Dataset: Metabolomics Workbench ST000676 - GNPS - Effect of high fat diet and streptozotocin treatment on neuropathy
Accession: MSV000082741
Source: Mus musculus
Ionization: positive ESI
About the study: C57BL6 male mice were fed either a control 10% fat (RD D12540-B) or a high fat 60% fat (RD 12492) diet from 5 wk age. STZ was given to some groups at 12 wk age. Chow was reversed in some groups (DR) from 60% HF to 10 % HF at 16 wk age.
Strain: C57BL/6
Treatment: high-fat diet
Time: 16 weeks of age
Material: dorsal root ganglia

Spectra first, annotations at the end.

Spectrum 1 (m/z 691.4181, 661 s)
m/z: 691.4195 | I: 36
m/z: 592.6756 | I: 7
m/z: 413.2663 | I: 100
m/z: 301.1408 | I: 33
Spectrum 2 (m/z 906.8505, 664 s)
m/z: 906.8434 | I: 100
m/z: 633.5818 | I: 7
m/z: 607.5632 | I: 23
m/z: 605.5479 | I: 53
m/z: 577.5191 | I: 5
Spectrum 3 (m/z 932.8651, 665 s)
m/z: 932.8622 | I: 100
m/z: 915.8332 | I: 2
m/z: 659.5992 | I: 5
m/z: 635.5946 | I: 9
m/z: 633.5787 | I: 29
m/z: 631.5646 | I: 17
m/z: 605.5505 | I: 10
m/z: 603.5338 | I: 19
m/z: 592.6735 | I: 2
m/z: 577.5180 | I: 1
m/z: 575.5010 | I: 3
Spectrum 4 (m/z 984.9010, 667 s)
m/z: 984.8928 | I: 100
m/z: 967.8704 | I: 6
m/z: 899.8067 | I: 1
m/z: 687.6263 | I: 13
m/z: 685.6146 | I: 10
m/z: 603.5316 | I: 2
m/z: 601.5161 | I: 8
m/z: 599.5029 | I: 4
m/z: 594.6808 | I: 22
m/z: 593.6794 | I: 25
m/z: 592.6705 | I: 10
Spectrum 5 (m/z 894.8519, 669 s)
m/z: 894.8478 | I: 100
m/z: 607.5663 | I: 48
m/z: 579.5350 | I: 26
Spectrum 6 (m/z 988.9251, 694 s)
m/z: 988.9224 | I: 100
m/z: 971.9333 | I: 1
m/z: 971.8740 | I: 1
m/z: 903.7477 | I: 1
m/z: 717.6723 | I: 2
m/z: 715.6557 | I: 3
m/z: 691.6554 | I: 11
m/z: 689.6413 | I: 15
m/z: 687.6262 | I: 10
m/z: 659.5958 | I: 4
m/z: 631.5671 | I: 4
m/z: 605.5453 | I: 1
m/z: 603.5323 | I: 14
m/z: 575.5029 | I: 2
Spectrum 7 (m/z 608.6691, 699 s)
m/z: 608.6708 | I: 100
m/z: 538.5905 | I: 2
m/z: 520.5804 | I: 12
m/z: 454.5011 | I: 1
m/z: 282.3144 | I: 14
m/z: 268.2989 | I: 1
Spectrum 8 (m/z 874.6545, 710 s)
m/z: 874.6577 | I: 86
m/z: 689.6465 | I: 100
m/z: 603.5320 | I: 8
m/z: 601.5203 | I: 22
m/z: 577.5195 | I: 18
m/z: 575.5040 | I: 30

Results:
1 (691.4181): The ion is C40H60NaO8+.
Peak formulas, by exact mass: 301.1408 = C16H22NaO4+ | 691.4195 = C40H60NaO8+ (precursor)
2 (906.8505): [M+NH4]+ of TG 54:1, C57H108O6 (rule-based lipid annotation).
Peak formulas, by exact mass: 577.5191 = C37H69O4+ | 605.5479 = C39H73O4+ | 607.5632 = C39H75O4+ | 633.5818 = C41H77O4+ | 906.8434 = C57H112NO6+ (precursor)
3 (932.8651): triacylglycerol; TG 56:2; C59H110O6; [M+NH4]+. Sum composition; the individual chains are not resolved.
Peak formulas, by exact mass: 575.5010 = C37H67O4+ | 577.5180 = C37H69O4+ | 592.6735 = C41H86N+ | 603.5338 = C39H71O4+ | 605.5505 = C39H73O4+ | 631.5646 = C41H75O4+ | 633.5787 = C41H77O4+ | 635.5946 = C41H79O4+ | 659.5992 = C43H79O4+ | 915.8332 = C59H111O6+ loss of NH3 | 932.8622 = C59H114NO6+ (precursor)
4 (984.9010): Lipid: TG 60:4 (C63H114O6, [M+NH4]+).
Peak formulas, by exact mass: 599.5029 = C39H67O4+ | 601.5161 = C39H69O4+ | 603.5316 = C39H71O4+ | 685.6146 = C45H81O4+ | 687.6263 = C45H83O4+ | 899.8067 = C58H107O6+ loss of C5H11N | 967.8704 = C63H115O6+ loss of NH3 | 984.8928 = C63H118NO6+ (precursor)
5 (894.8519): Lipid: TG 53:0 (C56H108O6, [M+NH4]+).
Peak formulas, by exact mass: 579.5350 = C37H71O4+ | 607.5663 = C39H75O4+ | 894.8478 = C56H112NO6+ (precursor)
6 (988.9251): Level 3: TG 60:2 | C63H118O6 | [M+NH4]+. Only the total of carbons and double bonds is known.
Peak formulas, by exact mass: 575.5029 = C37H67O4+ | 603.5323 = C39H71O4+ | 631.5671 = C41H75O4+ | 659.5958 = C43H79O4+ | 687.6262 = C45H83O4+ | 689.6413 = C45H85O4+ | 691.6554 = C45H87O4+ | 715.6557 = C47H87O4+ | 717.6723 = C47H89O4+ | 988.9224 = C63H122NO6+ (precursor)
7 (608.6691): The ion is C41H86NO+.
Peak formulas, by exact mass: 268.2989 = C18H38N+ | 282.3144 = C19H40N+ | 520.5804 = C36H74N+ loss of C5H12O | 538.5905 = C36H76NO+ loss of C5H10 | 608.6708 = C41H86NO+ (precursor)
8 (874.6545): Lipid: PS 42:1 (C48H92NO10P, [M+H]+).
Peak formulas, by exact mass: 575.5040 = C37H67O4+ | 577.5195 = C37H69O4+ | 601.5203 = C39H69O4+ | 603.5320 = C39H71O4+ | 689.6465 = C45H85O4+ | 874.6577 = C48H93NO10P+ (precursor)
